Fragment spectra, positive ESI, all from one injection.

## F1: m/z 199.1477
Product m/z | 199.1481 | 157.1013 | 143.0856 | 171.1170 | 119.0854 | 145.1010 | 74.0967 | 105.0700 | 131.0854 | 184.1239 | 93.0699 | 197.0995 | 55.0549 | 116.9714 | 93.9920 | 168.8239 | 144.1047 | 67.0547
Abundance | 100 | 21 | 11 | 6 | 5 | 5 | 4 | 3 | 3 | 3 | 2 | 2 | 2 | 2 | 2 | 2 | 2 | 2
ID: Ion formula C15H19+; adduct and structure open. Estimated probability 1.00. Elutes at 278 s.
Peaks:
  m/z 199.1481 C15H19+ (precursor)
  m/z 184.1239 C14H16+•
  m/z 171.1170 C13H15+
  m/z 157.1013 C12H13+
  m/z 145.1010 C11H13+
  m/z 143.0856 C11H11+
  m/z 131.0854 C10H11+
  m/z 119.0854 C9H11+
  m/z 105.0700 C8H9+
  m/z 93.0699 C7H9+
  m/z 67.0547 C5H7+
  m/z 55.0549 C4H7+

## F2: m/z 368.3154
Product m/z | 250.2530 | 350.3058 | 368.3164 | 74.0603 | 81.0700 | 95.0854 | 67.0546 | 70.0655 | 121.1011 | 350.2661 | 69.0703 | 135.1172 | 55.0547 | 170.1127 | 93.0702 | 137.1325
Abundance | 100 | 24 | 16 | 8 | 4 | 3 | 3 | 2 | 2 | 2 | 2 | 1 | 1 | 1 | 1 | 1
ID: Ion formula C22H42NO3+; adduct and structure open. Estimated probability 0.98. Elutes at 268 s.
Peaks:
  m/z 368.3164 C22H42NO3+ (precursor)
  m/z 350.3058 C22H40NO2+
  m/z 250.2530 C17H32N+
  m/z 81.0700 C6H9+
  m/z 74.0603 C3H8NO+

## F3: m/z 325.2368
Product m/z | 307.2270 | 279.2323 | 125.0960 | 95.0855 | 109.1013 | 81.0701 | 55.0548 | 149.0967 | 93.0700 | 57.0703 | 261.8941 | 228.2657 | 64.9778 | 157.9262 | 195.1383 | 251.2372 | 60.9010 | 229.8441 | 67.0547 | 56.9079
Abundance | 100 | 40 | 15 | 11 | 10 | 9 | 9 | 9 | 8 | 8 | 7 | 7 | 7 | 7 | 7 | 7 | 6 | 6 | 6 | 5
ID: Ion C19H33O4+, likely [M+H]+ of C19H32O4; structure open. Estimated probability 0.93. Elutes at 304 s.
Peaks:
  m/z 307.2270 C19H31O3+
  m/z 279.2323 C18H31O2+
  m/z 251.2372 C17H31O+
  m/z 195.1383 C12H19O2+
  m/z 149.0967 C10H13O+
  m/z 125.0960 C8H13O+
  m/z 109.1013 C8H13+
  m/z 95.0855 C7H11+
  m/z 93.0700 C7H9+
  m/z 81.0701 C6H9+
  m/z 67.0547 C5H7+
  m/z 57.0703 C4H9+
  m/z 55.0548 C4H7+

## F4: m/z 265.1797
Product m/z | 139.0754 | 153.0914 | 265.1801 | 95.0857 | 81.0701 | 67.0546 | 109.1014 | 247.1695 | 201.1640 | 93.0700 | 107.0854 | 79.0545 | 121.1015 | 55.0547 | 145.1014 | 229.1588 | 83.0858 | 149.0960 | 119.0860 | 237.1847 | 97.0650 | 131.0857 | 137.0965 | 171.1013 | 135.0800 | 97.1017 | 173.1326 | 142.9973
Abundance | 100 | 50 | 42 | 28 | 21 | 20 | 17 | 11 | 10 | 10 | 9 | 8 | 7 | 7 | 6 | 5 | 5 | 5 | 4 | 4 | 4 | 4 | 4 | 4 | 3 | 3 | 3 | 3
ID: Ion formula C16H25O3+; adduct and structure open. Estimated probability 1.00. Elutes at 239 s.
Peaks:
  m/z 265.1801 C16H25O3+ (precursor)
  m/z 247.1695 C16H23O2+
  m/z 237.1847 C15H25O2+
  m/z 229.1588 C16H21O+
  m/z 201.1640 C15H21+
  m/z 153.0914 C9H13O2+
  m/z 149.0960 C10H13O+
  m/z 145.1014 C11H13+
  m/z 139.0754 C8H11O2+
  m/z 137.0965 C9H13O+
  m/z 131.0857 C10H11+
  m/z 121.1015 C9H13+
  m/z 119.0860 C9H11+
  m/z 109.1014 C8H13+
  m/z 107.0854 C8H11+
  m/z 97.0650 C6H9O+
  m/z 95.0857 C7H11+
  m/z 93.0700 C7H9+
  m/z 83.0858 C6H11+
  m/z 81.0701 C6H9+
  m/z 79.0545 C6H7+
  m/z 67.0546 C5H7+
  m/z 55.0547 C4H7+

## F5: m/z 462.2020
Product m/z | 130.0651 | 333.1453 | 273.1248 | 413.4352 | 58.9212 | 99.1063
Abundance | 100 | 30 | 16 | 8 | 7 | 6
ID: Ion formula C26H28N3O5+; adduct and structure open. Estimated probability 0.99. Elutes at 239 s.
Peaks:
  m/z 333.1453 C17H21N2O5+
  m/z 273.1248 C15H17N2O3+
  m/z 130.0651 C9H8N+

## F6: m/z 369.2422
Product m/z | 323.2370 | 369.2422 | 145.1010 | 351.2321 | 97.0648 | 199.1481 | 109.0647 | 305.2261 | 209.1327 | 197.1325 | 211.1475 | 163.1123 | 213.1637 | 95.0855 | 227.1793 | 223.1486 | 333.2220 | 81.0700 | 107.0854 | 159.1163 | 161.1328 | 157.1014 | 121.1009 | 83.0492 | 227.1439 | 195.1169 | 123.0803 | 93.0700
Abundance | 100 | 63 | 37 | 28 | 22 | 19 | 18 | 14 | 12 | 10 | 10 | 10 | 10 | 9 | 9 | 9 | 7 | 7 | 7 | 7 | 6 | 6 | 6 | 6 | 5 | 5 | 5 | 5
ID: Ion formula C24H33O3+; adduct and structure open. Estimated probability 1.00. Elutes at 264 s.
Peaks:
  m/z 369.2422 C24H33O3+ (precursor)
  m/z 351.2321 C24H31O2+
  m/z 333.2220 C24H29O+
  m/z 323.2370 C23H31O+
  m/z 305.2261 C23H29+
  m/z 227.1793 C17H23+
  m/z 227.1439 C16H19O+
  m/z 223.1486 C17H19+
  m/z 213.1637 C16H21+
  m/z 211.1475 C16H19+
  m/z 209.1327 C16H17+
  m/z 199.1481 C15H19+
  m/z 197.1325 C15H17+
  m/z 195.1169 C15H15+
  m/z 163.1123 C11H15O+
  m/z 161.1328 C12H17+
  m/z 159.1163 C12H15+
  m/z 157.1014 C12H13+
  m/z 145.1010 C11H13+
  m/z 123.0803 C8H11O+
  m/z 121.1009 C9H13+
  m/z 109.0647 C7H9O+
  m/z 107.0854 C8H11+
  m/z 97.0648 C6H9O+
  m/z 95.0855 C7H11+
  m/z 93.0700 C7H9+
  m/z 83.0492 C5H7O+
  m/z 81.0700 C6H9+

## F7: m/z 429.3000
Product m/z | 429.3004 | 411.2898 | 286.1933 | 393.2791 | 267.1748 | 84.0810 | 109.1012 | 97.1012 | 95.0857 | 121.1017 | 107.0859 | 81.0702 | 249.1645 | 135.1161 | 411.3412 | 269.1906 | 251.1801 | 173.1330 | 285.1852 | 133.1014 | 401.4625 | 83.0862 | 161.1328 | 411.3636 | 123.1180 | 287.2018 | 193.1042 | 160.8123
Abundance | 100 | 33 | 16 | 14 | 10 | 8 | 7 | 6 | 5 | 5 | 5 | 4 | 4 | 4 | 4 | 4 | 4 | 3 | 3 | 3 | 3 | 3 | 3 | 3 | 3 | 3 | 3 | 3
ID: The ion is best explained as C27H41O4+. Elutes at 271 s.
Peaks:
  m/z 429.3004 C27H41O4+ (precursor)
  m/z 411.2898 C27H39O3+
  m/z 393.2791 C27H37O2+
  m/z 287.2018 C19H27O2+
  m/z 286.1933 C19H26O2+•
  m/z 285.1852 C19H25O2+
  m/z 269.1906 C19H25O+
  m/z 267.1748 C19H23O+
  m/z 251.1801 C19H23+
  m/z 173.1330 C13H17+
  m/z 161.1328 C12H17+
  m/z 135.1161 C10H15+
  m/z 133.1014 C10H13+
  m/z 121.1017 C9H13+
  m/z 109.1012 C8H13+
  m/z 107.0859 C8H11+
  m/z 97.1012 C7H13+
  m/z 95.0857 C7H11+
  m/z 83.0862 C6H11+
  m/z 81.0702 C6H9+

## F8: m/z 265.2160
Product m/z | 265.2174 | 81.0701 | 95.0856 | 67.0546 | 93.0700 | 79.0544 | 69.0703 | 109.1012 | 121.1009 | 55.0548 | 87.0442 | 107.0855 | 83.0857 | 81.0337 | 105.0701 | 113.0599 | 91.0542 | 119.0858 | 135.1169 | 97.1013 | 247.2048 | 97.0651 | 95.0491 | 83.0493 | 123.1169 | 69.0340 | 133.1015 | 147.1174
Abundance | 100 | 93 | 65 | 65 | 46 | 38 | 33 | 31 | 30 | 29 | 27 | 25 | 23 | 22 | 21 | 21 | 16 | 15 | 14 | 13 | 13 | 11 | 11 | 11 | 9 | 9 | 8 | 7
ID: Ion formula C17H29O2+; adduct and structure open. Likely class: Fatty Acyls. Estimated probability 1.00. Elutes at 291 s.
Peaks:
  m/z 265.2174 C17H29O2+ (precursor)
  m/z 247.2048 C17H27O+
  m/z 147.1174 C11H15+
  m/z 135.1169 C10H15+
  m/z 133.1015 C10H13+
  m/z 123.1169 C9H15+
  m/z 121.1009 C9H13+
  m/z 119.0858 C9H11+
  m/z 113.0599 C6H9O2+
  m/z 109.1012 C8H13+
  m/z 107.0855 C8H11+
  m/z 105.0701 C8H9+
  m/z 97.1013 C7H13+
  m/z 97.0651 C6H9O+
  m/z 95.0856 C7H11+
  m/z 95.0491 C6H7O+
  m/z 93.0700 C7H9+
  m/z 91.0542 C7H7+
  m/z 87.0442 C4H7O2+
  m/z 83.0857 C6H11+
  m/z 83.0493 C5H7O+
  m/z 81.0701 C6H9+
  m/z 81.0337 C5H5O+
  m/z 79.0544 C6H7+
  m/z 69.0703 C5H9+
  m/z 69.0340 C4H5O+
  m/z 67.0546 C5H7+
  m/z 55.0548 C4H7+

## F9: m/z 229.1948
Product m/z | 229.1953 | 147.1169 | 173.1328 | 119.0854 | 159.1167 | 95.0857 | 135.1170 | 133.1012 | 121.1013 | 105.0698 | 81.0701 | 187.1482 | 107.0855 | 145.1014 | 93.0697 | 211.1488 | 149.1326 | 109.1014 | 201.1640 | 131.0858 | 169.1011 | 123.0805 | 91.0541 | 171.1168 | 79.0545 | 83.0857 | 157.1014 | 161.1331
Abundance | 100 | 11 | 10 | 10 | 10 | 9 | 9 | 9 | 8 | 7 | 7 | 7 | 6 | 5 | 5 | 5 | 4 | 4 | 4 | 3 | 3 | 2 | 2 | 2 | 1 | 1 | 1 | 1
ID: Ion formula C17H25+; adduct and structure open. Estimated probability 0.99. Elutes at 295 s.
Peaks:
  m/z 229.1953 C17H25+ (precursor)
  m/z 201.1640 C15H21+
  m/z 187.1482 C14H19+
  m/z 173.1328 C13H17+
  m/z 171.1168 C13H15+
  m/z 161.1331 C12H17+
  m/z 159.1167 C12H15+
  m/z 157.1014 C12H13+
  m/z 149.1326 C11H17+
  m/z 147.1169 C11H15+
  m/z 145.1014 C11H13+
  m/z 135.1170 C10H15+
  m/z 133.1012 C10H13+
  m/z 131.0858 C10H11+
  m/z 121.1013 C9H13+
  m/z 119.0854 C9H11+
  m/z 109.1014 C8H13+
  m/z 107.0855 C8H11+
  m/z 105.0698 C8H9+
  m/z 95.0857 C7H11+
  m/z 93.0697 C7H9+
  m/z 91.0541 C7H7+
  m/z 83.0857 C6H11+
  m/z 81.0701 C6H9+
  m/z 79.0545 C6H7+

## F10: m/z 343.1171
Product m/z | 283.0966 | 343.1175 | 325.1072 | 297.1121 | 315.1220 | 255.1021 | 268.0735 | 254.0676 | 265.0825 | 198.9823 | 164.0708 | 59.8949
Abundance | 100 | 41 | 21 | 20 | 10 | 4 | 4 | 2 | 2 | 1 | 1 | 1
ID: Ion formula C19H19O6+; adduct and structure open. Estimated probability 1.00. Elutes at 243 s.
Peaks:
  m/z 343.1175 C19H19O6+ (precursor)
  m/z 325.1072 C19H17O5+
  m/z 315.1220 C18H19O5+
  m/z 297.1121 C18H17O4+
  m/z 283.0966 C17H15O4+
  m/z 255.1021 C16H15O3+

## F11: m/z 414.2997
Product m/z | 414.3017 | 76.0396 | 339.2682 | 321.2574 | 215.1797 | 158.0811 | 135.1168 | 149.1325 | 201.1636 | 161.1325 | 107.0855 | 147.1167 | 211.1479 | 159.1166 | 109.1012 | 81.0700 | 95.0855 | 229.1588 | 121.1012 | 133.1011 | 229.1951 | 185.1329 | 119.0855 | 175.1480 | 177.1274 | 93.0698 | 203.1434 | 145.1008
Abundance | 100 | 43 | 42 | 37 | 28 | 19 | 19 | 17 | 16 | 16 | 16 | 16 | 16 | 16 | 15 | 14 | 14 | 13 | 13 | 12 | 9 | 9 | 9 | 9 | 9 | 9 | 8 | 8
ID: Ion formula C26H40NO3+; adduct and structure open. Estimated probability 1.00. Elutes at 263 s.
Peaks:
  m/z 414.3017 C26H40NO3+ (precursor)
  m/z 339.2682 C24H35O+
  m/z 321.2574 C24H33+
  m/z 229.1951 C17H25+
  m/z 229.1588 C16H21O+
  m/z 215.1797 C16H23+
  m/z 211.1479 C16H19+
  m/z 203.1434 C14H19O+
  m/z 201.1636 C15H21+
  m/z 185.1329 C14H17+
  m/z 177.1274 C12H17O+
  m/z 175.1480 C13H19+
  m/z 161.1325 C12H17+
  m/z 159.1166 C12H15+
  m/z 158.0811 C7H12NO3+
  m/z 149.1325 C11H17+
  m/z 147.1167 C11H15+
  m/z 145.1008 C11H13+
  m/z 135.1168 C10H15+
  m/z 133.1011 C10H13+
  m/z 121.1012 C9H13+
  m/z 119.0855 C9H11+
  m/z 109.1012 C8H13+
  m/z 107.0855 C8H11+
  m/z 95.0855 C7H11+
  m/z 93.0698 C7H9+
  m/z 81.0700 C6H9+
  m/z 76.0396 C2H6NO2+

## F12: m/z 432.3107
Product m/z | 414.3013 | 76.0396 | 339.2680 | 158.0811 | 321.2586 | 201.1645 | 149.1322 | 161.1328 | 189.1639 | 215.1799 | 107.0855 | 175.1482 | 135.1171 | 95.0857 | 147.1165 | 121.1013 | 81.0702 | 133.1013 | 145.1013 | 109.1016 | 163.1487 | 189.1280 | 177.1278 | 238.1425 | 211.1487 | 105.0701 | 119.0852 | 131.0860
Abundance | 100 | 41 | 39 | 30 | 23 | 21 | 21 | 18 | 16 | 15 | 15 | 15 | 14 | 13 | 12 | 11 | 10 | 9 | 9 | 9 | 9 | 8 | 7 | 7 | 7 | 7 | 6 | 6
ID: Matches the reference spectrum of Glycoursodeoxycholic acid. Formula C26H43NO5, ion [M+H-H2O]+, structure CC(CCC(=O)NCC(=O)O)C1CCC2C3C(O)CC4CC(O)CCC4(C)C3CCC12C. Class: Lipids and lipid-like molecules / Steroids and steroid derivatives. Elutes at 259 s.
Peaks:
  m/z 414.3013 C26H40NO3+
  m/z 339.2680 C24H35O+
  m/z 321.2586 C24H33+
  m/z 215.1799 C16H23+
  m/z 211.1487 C16H19+
  m/z 201.1645 C15H21+
  m/z 189.1639 C14H21+
  m/z 189.1280 C13H17O+
  m/z 177.1278 C12H17O+
  m/z 175.1482 C13H19+
  m/z 163.1487 C12H19+
  m/z 161.1328 C12H17+
  m/z 158.0811 C7H12NO3+ (*C(C)CCC(=O)NCC(=O)O)
  m/z 149.1322 C11H17+
  m/z 147.1165 C11H15+
  m/z 145.1013 C11H13+
  m/z 135.1171 C10H15+
  m/z 133.1013 C10H13+
  m/z 121.1013 C9H13+
  m/z 119.0852 C9H11+
  m/z 109.1016 C8H13+
  m/z 107.0855 C8H11+
  m/z 105.0701 C8H9+
  m/z 95.0857 C7H11+
  m/z 81.0702 C6H9+
  m/z 76.0396 C2H6NO2+

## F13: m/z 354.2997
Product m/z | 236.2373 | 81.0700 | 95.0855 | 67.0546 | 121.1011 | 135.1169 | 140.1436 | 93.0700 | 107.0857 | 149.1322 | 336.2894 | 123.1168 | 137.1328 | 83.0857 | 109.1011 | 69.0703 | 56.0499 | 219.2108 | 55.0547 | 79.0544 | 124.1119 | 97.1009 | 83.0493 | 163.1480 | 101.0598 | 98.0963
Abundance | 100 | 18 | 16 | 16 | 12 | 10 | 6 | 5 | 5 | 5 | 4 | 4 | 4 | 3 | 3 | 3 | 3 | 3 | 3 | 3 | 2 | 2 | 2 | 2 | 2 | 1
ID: Ion C21H40NO3+, likely [M+H]+ of C21H39NO3; structure open. Estimated probability 0.90. Elutes at 264 s.
Peaks:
  m/z 336.2894 C21H38NO2+
  m/z 236.2373 C16H30N+
  m/z 149.1322 C11H17+
  m/z 140.1436 C9H18N+
  m/z 135.1169 C10H15+
  m/z 123.1168 C9H15+
  m/z 121.1011 C9H13+
  m/z 107.0857 C8H11+
  m/z 95.0855 C7H11+
  m/z 93.0700 C7H9+
  m/z 81.0700 C6H9+
  m/z 67.0546 C5H7+

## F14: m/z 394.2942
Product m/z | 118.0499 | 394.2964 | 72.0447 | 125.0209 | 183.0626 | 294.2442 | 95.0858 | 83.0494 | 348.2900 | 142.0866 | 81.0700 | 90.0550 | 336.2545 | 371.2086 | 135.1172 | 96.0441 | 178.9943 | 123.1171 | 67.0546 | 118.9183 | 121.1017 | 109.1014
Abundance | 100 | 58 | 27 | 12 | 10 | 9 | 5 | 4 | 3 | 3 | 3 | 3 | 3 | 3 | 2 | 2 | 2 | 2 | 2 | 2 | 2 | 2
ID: The ion is best explained as C23H40NO4+. Elutes at 286 s.
Peaks:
  m/z 394.2964 C23H40NO4+ (precursor)
  m/z 294.2442 C18H32NO2+
  m/z 118.0499 C4H8NO3+
  m/z 95.0858 C7H11+
  m/z 72.0447 C3H6NO+

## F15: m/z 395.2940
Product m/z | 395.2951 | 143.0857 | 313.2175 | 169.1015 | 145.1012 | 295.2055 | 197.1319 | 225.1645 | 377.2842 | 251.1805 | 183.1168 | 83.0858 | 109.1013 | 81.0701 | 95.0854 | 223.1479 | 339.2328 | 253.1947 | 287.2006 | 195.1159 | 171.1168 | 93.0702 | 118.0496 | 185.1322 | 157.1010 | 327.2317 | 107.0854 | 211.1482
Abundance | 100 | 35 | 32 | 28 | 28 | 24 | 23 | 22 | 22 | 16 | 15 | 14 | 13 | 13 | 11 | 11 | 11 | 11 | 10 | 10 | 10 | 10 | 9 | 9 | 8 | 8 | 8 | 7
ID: Ion formula C27H39O2+; adduct and structure open. Estimated probability 0.99. Elutes at 282 s.
Peaks:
  m/z 395.2951 C27H39O2+ (precursor)
  m/z 377.2842 C27H37O+
  m/z 339.2328 C23H31O2+
  m/z 327.2317 C22H31O2+
  m/z 313.2175 C21H29O2+
  m/z 295.2055 C21H27O+
  m/z 287.2006 C19H27O2+
  m/z 253.1947 C19H25+
  m/z 251.1805 C19H23+
  m/z 225.1645 C17H21+
  m/z 223.1479 C17H19+
  m/z 211.1482 C16H19+
  m/z 197.1319 C15H17+
  m/z 185.1322 C14H17+
  m/z 183.1168 C14H15+
  m/z 171.1168 C13H15+
  m/z 169.1015 C13H13+
  m/z 157.1010 C12H13+
  m/z 145.1012 C11H13+
  m/z 143.0857 C11H11+
  m/z 109.1013 C8H13+
  m/z 107.0854 C8H11+
  m/z 95.0854 C7H11+
  m/z 93.0702 C7H9+
  m/z 83.0858 C6H11+
  m/z 81.0701 C6H9+

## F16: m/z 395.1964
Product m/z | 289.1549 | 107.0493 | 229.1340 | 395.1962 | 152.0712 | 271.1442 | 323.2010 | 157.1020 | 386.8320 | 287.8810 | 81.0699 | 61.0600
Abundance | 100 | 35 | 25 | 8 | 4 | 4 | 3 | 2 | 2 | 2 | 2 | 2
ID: Ion C23H27N2O4+, likely [M+H]+ of C23H26N2O4; structure open. Estimated probability 0.97. Elutes at 246 s.
Peaks:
  m/z 395.1962 C23H27N2O4+ (precursor)
  m/z 289.1549 C16H21N2O3+
  m/z 229.1340 C14H17N2O+
  m/z 152.0712 C8H10NO2+
  m/z 107.0493 C7H7O+

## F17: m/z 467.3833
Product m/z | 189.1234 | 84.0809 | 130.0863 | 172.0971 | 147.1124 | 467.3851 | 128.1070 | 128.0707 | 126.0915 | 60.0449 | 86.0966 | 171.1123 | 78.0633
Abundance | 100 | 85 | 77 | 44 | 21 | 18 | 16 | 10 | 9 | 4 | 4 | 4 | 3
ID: Ion formula C27H51N2O4+; adduct and structure open. Estimated probability 0.93. Elutes at 278 s.
Peaks:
  m/z 467.3851 C27H51N2O4+ (precursor)
  m/z 189.1234 C8H17N2O3+
  m/z 172.0971 C8H14NO3+
  m/z 147.1124 C6H15N2O2+
  m/z 130.0863 C6H12NO2+
  m/z 128.1070 C7H14NO+
  m/z 128.0707 C6H10NO2+
  m/z 126.0915 C7H12NO+
  m/z 84.0809 C5H10N+
  m/z 60.0449 C2H6NO+

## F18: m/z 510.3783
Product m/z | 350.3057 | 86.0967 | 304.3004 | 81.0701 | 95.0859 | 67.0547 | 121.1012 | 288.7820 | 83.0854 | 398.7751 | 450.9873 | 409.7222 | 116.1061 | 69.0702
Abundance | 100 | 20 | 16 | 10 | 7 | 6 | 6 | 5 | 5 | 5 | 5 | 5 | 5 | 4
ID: Formula only (level 4): ion C29H52NO6+; adduct uncertain. Elutes at 305 s.
Peaks:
  m/z 350.3057 C22H40NO2+
  m/z 304.3004 C21H38N+
  m/z 121.1012 C9H13+
  m/z 116.1061 C6H14NO+
  m/z 95.0859 C7H11+
  m/z 86.0967 C5H12N+
  m/z 83.0854 C6H11+
  m/z 81.0701 C6H9+
  m/z 69.0702 C5H9+
  m/z 67.0547 C5H7+

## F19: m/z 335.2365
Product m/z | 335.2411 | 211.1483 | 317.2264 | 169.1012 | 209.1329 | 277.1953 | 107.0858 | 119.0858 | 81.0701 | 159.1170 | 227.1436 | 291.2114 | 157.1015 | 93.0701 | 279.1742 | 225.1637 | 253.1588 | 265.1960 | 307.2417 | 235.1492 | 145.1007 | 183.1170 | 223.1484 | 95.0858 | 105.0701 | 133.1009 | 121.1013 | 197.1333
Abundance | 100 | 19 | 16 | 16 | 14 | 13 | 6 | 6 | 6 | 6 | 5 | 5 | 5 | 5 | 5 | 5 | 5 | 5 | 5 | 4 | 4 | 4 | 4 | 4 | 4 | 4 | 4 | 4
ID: No annotation. Elutes at 283 s.

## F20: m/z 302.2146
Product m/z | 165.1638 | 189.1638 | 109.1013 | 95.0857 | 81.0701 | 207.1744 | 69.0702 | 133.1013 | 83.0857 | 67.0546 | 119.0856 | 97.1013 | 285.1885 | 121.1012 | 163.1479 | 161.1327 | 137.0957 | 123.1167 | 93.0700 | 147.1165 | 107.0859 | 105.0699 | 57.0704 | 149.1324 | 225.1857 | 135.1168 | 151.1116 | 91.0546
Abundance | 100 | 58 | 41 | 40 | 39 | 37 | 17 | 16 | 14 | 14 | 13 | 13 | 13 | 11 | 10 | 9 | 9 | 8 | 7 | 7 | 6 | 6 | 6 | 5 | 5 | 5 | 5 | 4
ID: Best ion formula, uncertain: C16H32NO2S+. Estimated probability 0.81. Elutes at 264 s.
Peaks:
  m/z 285.1885 C16H29O2S+
  m/z 225.1857 C14H25O2+
  m/z 207.1744 C14H23O+
  m/z 189.1638 C14H21+
  m/z 165.1638 C12H21+
  m/z 163.1479 C12H19+
  m/z 161.1327 C12H17+
  m/z 151.1116 C10H15O+
  m/z 149.1324 C11H17+
  m/z 147.1165 C11H15+
  m/z 137.0957 C9H13O+
  m/z 135.1168 C10H15+
  m/z 133.1013 C10H13+
  m/z 123.1167 C9H15+
  m/z 121.1012 C9H13+
  m/z 119.0856 C9H11+
  m/z 109.1013 C8H13+
  m/z 107.0859 C8H11+
  m/z 105.0699 C8H9+
  m/z 97.1013 C7H13+
  m/z 95.0857 C7H11+
  m/z 93.0700 C7H9+
  m/z 91.0546 C7H7+
  m/z 83.0857 C6H11+
  m/z 81.0701 C6H9+
  m/z 69.0702 C5H9+
  m/z 67.0546 C5H7+
  m/z 57.0704 C4H9+

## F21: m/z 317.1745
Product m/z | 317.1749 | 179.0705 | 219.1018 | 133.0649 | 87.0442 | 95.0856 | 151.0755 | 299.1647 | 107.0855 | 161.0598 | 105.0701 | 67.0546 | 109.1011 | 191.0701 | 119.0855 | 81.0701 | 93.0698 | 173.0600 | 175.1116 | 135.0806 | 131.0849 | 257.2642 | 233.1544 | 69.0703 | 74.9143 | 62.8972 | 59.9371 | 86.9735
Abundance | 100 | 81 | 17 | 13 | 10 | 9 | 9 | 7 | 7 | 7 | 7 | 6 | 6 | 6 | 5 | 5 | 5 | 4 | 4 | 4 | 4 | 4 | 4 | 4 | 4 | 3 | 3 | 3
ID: Ion formula C19H25O4+; adduct and structure open. Estimated probability 0.99. Elutes at 274 s.
Peaks:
  m/z 317.1749 C19H25O4+ (precursor)
  m/z 299.1647 C19H23O3+
  m/z 233.1544 C15H21O2+
  m/z 219.1018 C13H15O3+
  m/z 191.0701 C11H11O3+
  m/z 179.0705 C10H11O3+
  m/z 175.1116 C12H15O+
  m/z 173.0600 C11H9O2+
  m/z 161.0598 C10H9O2+
  m/z 151.0755 C9H11O2+
  m/z 135.0806 C9H11O+
  m/z 133.0649 C9H9O+
  m/z 131.0849 C10H11+
  m/z 119.0855 C9H11+
  m/z 109.1011 C8H13+
  m/z 107.0855 C8H11+
  m/z 105.0701 C8H9+
  m/z 95.0856 C7H11+
  m/z 93.0698 C7H9+
  m/z 87.0442 C4H7O2+
  m/z 81.0701 C6H9+
  m/z 69.0703 C5H9+
  m/z 67.0546 C5H7+

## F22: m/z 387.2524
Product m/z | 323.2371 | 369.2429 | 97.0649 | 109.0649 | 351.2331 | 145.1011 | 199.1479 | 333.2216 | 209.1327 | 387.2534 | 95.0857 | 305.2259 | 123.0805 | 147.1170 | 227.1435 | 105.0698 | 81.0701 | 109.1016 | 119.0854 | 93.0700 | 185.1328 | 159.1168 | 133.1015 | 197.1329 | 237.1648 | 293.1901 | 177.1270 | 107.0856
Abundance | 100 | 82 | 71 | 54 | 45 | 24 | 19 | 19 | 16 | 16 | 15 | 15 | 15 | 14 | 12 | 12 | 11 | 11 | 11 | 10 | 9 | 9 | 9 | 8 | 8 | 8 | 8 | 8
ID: Ion formula C24H35O4+; adduct and structure open. Likely class: Steroids and steroid derivatives. Estimated probability 1.00. Elutes at 262 s.
Peaks:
  m/z 387.2534 C24H35O4+ (precursor)
  m/z 369.2429 C24H33O3+
  m/z 351.2331 C24H31O2+
  m/z 333.2216 C24H29O+
  m/z 323.2371 C23H31O+
  m/z 305.2259 C23H29+
  m/z 293.1901 C21H25O+
  m/z 237.1648 C18H21+
  m/z 227.1435 C16H19O+
  m/z 209.1327 C16H17+
  m/z 199.1479 C15H19+
  m/z 197.1329 C15H17+
  m/z 185.1328 C14H17+
  m/z 177.1270 C12H17O+
  m/z 159.1168 C12H15+
  m/z 147.1170 C11H15+
  m/z 145.1011 C11H13+
  m/z 133.1015 C10H13+
  m/z 123.0805 C8H11O+
  m/z 119.0854 C9H11+
  m/z 109.1016 C8H13+
  m/z 109.0649 C7H9O+
  m/z 107.0856 C8H11+
  m/z 105.0698 C8H9+
  m/z 97.0649 C6H9O+
  m/z 95.0857 C7H11+
  m/z 93.0700 C7H9+
  m/z 81.0701 C6H9+

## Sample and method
Organism or sample type: Homo sapiens
Acquired on: Q Exactive
Treatment: Rox diet
Material: feces
Clinical group: rheumatoid arthritis
Data set: Pilot Data - Human Rheumatoid arthritis
